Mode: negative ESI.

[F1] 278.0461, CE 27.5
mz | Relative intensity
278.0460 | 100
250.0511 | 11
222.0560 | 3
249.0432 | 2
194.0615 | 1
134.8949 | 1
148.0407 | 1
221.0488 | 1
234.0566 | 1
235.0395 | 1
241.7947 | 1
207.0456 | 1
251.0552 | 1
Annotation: C16H8NO4-; most likely C16H9NO4 as [M-H]-. No structure assigned. Confidence 0.99.
Peak formulas, by exact mass: 278.0460 precursor; 250.0511 C15H8NO3- loss of CO; 234.0566 C15H8NO2- loss of CO2; 222.0560 C14H8NO2- loss of C2O2; 194.0615 C13H8NO- loss of C3O3
Structure candidates for C16H9NO4 [M-H]-, most likely first: 6% O=C1Nc2cc3cc(O)ccc3c3c4c(cc1c23)OCO4; 5% O=C1Nc2cc3ccccc3c3c4c(c(O)c1c23)OCO4; 3% Aristololactam IIIa, O=C1Nc2cc3ccc(O)cc3c3c4c(cc1c23)OCO4; 86% none of these

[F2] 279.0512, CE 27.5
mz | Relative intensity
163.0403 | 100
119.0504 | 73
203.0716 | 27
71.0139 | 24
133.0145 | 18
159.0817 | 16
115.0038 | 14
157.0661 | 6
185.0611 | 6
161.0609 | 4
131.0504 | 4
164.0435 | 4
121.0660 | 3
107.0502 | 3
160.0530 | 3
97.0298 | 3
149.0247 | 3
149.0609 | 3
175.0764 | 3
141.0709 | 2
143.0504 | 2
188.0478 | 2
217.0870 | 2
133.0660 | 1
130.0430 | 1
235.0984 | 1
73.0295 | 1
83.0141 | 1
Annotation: C13H11O7-; most likely C13H12O7 as [M-H]-. No structure assigned. Likely class: Cinnamic acids and derivatives. Confidence 0.96.
Peak formulas, by exact mass: 163.0403 C9H7O3- loss of C4H4O4; 157.0661 C11H9O- loss of C2H2O6; 133.0145 C4H5O5- loss of C9H6O2; 119.0504 C8H7O- loss of C5H4O6; 115.0038 C4H3O4- loss of C9H8O3; 71.0139 C3H3O2-
Structure candidates for C13H12O7 [M-H]-, most likely first: 45% 2-(p-coumaroyl)malic acid, O=C(O)CC(OC(=O)C=Cc1ccc(O)cc1)C(=O)O; 55% none of these

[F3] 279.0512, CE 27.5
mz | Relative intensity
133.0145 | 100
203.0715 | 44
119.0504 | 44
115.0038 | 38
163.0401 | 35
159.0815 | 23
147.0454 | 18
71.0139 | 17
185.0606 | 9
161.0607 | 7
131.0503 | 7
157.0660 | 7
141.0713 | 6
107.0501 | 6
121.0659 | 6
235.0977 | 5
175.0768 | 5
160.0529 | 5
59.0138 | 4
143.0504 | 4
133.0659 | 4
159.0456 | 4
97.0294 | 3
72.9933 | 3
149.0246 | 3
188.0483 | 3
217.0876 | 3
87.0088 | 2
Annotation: C13H11O7-; most likely C13H12O7 as [M-H]-. No structure assigned. Likely class: Cinnamic acids and derivatives. Confidence 0.93.
Peak formulas, by exact mass: 163.0401 C9H7O3- loss of C4H4O4; 161.0607 C10H9O2- loss of C3H2O5; 157.0660 C11H9O- loss of C2H2O6; 147.0454 C9H7O2- loss of C4H4O5; 143.0504 C10H7O- loss of C3H4O6; 133.0145 C4H5O5- loss of C9H6O2; 131.0503 C9H7O- loss of C4H4O6; 119.0504 C8H7O- loss of C5H4O6; 115.0038 C4H3O4- loss of C9H8O3; 107.0501 C7H7O- loss of C6H4O6; 71.0139 C3H3O2-; 59.0138 C2H3O2-
Structure candidates for C13H12O7 [M-H]-, most likely first: 45% 2-(p-coumaroyl)malic acid, O=C(O)CC(OC(=O)C=Cc1ccc(O)cc1)C(=O)O; 55% none of these

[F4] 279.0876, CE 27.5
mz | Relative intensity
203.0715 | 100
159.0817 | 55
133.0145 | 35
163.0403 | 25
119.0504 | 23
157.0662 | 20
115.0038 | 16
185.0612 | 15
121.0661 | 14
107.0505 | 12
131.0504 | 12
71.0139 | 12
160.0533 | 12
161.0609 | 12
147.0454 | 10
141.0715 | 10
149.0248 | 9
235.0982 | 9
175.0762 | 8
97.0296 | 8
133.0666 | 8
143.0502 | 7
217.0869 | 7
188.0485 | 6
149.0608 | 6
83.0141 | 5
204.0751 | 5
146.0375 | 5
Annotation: C14H15O6-; most likely C14H16O6 as [M-H]-. No structure assigned. Confidence 0.98.
Peak formulas, by exact mass: 235.0982 C13H15O4- loss of CO2; 217.0869 C13H13O3- loss of CH2O3; 203.0715 C12H11O3- loss of C2H4O3; 185.0612 C12H9O2- loss of C2H6O4; 175.0762 C11H11O2- loss of C3H4O4; 163.0403 C9H7O3- loss of C5H8O3; 161.0609 C10H9O2- loss of C4H6O4; 160.0533 C10H8O2-•; 159.0817 C11H11O- loss of C3H4O5; 157.0662 C11H9O- loss of C3H6O5; 149.0608 C9H9O2- loss of C5H6O4; 149.0248 C8H5O3- loss of C6H10O3; 147.0454 C9H7O2- loss of C5H8O4; 143.0502 C10H7O- loss of C4H8O5; 141.0715 C11H9- loss of C3H6O6; 133.0666 C9H9O- loss of C5H6O5; 133.0145 C4H5O5- loss of C10H10O; 131.0504 C9H7O- loss of C5H8O5; 121.0661 C8H9O- loss of C6H6O5; 119.0504 C8H7O- loss of C6H8O5; 115.0038 C4H3O4- loss of C10H12O2; 107.0505 C7H7O- loss of C7H8O5; 97.0296 C5H5O2- loss of C9H10O4; 83.0141 C4H3O2- loss of C10H12O4; 71.0139 C3H3O2-

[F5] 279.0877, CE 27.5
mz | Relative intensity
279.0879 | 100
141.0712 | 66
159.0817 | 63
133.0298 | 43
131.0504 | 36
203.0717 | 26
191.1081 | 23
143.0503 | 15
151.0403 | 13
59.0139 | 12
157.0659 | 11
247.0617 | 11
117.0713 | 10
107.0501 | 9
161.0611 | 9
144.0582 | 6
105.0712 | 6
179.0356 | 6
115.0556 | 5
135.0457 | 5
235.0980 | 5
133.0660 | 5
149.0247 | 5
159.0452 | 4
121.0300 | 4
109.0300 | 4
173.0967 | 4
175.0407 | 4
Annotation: C14H15O6-; most likely C14H16O6 as [M-H]-. No structure assigned. Confidence 0.99.
Peak formulas, by exact mass: 279.0879 precursor; 247.0617 C13H11O5- loss of CH4O; 235.0980 C13H15O4- loss of CO2; 203.0717 C12H11O3- loss of C2H4O3; 191.1081 C12H15O2- loss of C2O4; 179.0356 C9H7O4- loss of C5H8O2; 175.0407 C10H7O3- loss of C4H8O3; 173.0967 C12H13O- loss of C2H2O5; 161.0611 C10H9O2- loss of C4H6O4; 159.0817 C11H11O- loss of C3H4O5; 159.0452 C10H7O2- loss of C4H8O4; 157.0659 C11H9O- loss of C3H6O5; 151.0403 C8H7O3- loss of C6H8O3; 149.0247 C8H5O3- loss of C6H10O3; 143.0503 C10H7O- loss of C4H8O5; 141.0712 C11H9- loss of C3H6O6; 135.0457 C8H7O2- loss of C6H8O4; 133.0660 C9H9O- loss of C5H6O5; 133.0298 C8H5O2- loss of C6H10O4; 131.0504 C9H7O- loss of C5H8O5; 121.0300 C7H5O2- loss of C7H10O4; 117.0713 C9H9- loss of C5H6O6; 115.0556 C9H7- loss of C5H8O6; 109.0300 C6H5O2- loss of C8H10O4; 107.0501 C7H7O- loss of C7H8O5; 105.0712 C8H9- loss of C6H6O6; 59.0139 C2H3O2-

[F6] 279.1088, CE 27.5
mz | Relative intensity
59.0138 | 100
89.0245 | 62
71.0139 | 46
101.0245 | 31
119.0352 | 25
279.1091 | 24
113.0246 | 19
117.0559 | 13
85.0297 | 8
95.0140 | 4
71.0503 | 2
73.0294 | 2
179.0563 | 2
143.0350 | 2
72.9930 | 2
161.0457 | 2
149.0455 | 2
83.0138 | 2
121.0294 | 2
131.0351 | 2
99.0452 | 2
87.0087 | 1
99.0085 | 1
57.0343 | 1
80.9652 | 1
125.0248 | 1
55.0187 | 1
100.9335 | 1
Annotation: C11H19O8-; most likely C11H20O8 as [M-H]-. No structure assigned. Confidence 0.98.
Peak formulas, by exact mass: 279.1091 precursor; 119.0352 C4H7O4- loss of C7H12O4; 117.0559 C5H9O3- loss of C6H10O5; 113.0246 C5H5O3- loss of C6H14O5; 101.0245 C4H5O3- loss of C7H14O5; 89.0245 C3H5O3- loss of C8H14O5; 85.0297 C4H5O2- loss of C7H14O6; 71.0139 C3H3O2-; 59.0138 C2H3O2-

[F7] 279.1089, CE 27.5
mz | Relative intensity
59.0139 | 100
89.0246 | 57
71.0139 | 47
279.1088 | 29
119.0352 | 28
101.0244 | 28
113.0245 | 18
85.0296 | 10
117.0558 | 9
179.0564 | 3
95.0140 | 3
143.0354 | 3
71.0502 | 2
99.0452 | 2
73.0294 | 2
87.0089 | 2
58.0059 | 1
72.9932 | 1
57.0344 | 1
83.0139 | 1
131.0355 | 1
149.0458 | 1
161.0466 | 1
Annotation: C11H19O8-; most likely C11H20O8 as [M-H]-. No structure assigned. Confidence 0.98.
Peak formulas, by exact mass: 279.1088 precursor; 119.0352 C4H7O4- loss of C7H12O4; 117.0558 C5H9O3- loss of C6H10O5; 113.0245 C5H5O3- loss of C6H14O5; 101.0244 C4H5O3- loss of C7H14O5; 89.0246 C3H5O3- loss of C8H14O5; 85.0296 C4H5O2- loss of C7H14O6; 71.0139 C3H3O2-; 59.0139 C2H3O2-

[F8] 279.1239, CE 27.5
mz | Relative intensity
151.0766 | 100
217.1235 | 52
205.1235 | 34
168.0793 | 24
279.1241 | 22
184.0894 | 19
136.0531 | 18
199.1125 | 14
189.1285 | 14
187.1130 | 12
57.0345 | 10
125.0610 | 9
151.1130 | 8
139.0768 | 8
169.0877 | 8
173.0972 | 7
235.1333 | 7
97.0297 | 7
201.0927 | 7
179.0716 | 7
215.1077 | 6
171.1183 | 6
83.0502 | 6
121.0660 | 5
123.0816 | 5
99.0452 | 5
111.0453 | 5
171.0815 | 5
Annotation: C15H19O5-; most likely C15H20O5 as [M-H]-. No structure assigned. Likely class: Prenol lipids. Confidence 1.00.
Peak formulas, by exact mass: 279.1241 precursor; 235.1333 C14H19O3- loss of CO2; 217.1235 C14H17O2- loss of CH2O3; 215.1077 C14H15O2- loss of CH2O2 + H2O; 205.1235 C13H17O2- loss of C2H2O3; 201.0927 C13H13O2- loss of C2H6O3; 199.1125 C14H15O- loss of CH4O4; 189.1285 C13H17O- loss of C2H2O4; 187.1130 C13H15O- loss of C2H4O4; 184.0894 C13H12O-•; 179.0716 C10H11O3- loss of C5H8O2; 173.0972 C12H13O- loss of C3H6O4; 171.1183 C13H15- loss of C2H4O5; 171.0815 C12H11O- loss of C3H8O4; 169.0877 C9H13O3- loss of C6H6O2; 168.0793 C9H12O3-•; 151.1130 C10H15O- loss of C5H4O4; 151.0766 C9H11O2- loss of C6H8O3; 139.0768 C8H11O2- loss of C7H8O3; 136.0531 C8H8O2-•; 125.0610 C7H9O2- loss of C8H10O3; 123.0816 C8H11O- loss of C7H8O4; 121.0660 C8H9O- loss of C7H10O4; 111.0453 C6H7O2- loss of C9H12O3; 99.0452 C5H7O2- loss of C10H12O3; 97.0297 C5H5O2- loss of C10H14O3; 83.0502 C5H7O- loss of C10H12O4; 57.0345 C3H5O-
Structure candidates for C15H20O5 [M-H]-, most likely first: 22% Phaseic acid, CC(C=CC1(O)C2(C)COC1(C)CC(=O)C2)=CC(=O)O; 4% CC(C=CC1(O)C(C)(C)CC(=O)CC12CO2)=CC(=O)O; 4% CC(C=CC12OCC1(O)CC(=O)CC2(C)C)=CC(=O)O; 70% none of these

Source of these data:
Organism listed for the study: Clematis chinensis
Instrument: Q Exactive
Study: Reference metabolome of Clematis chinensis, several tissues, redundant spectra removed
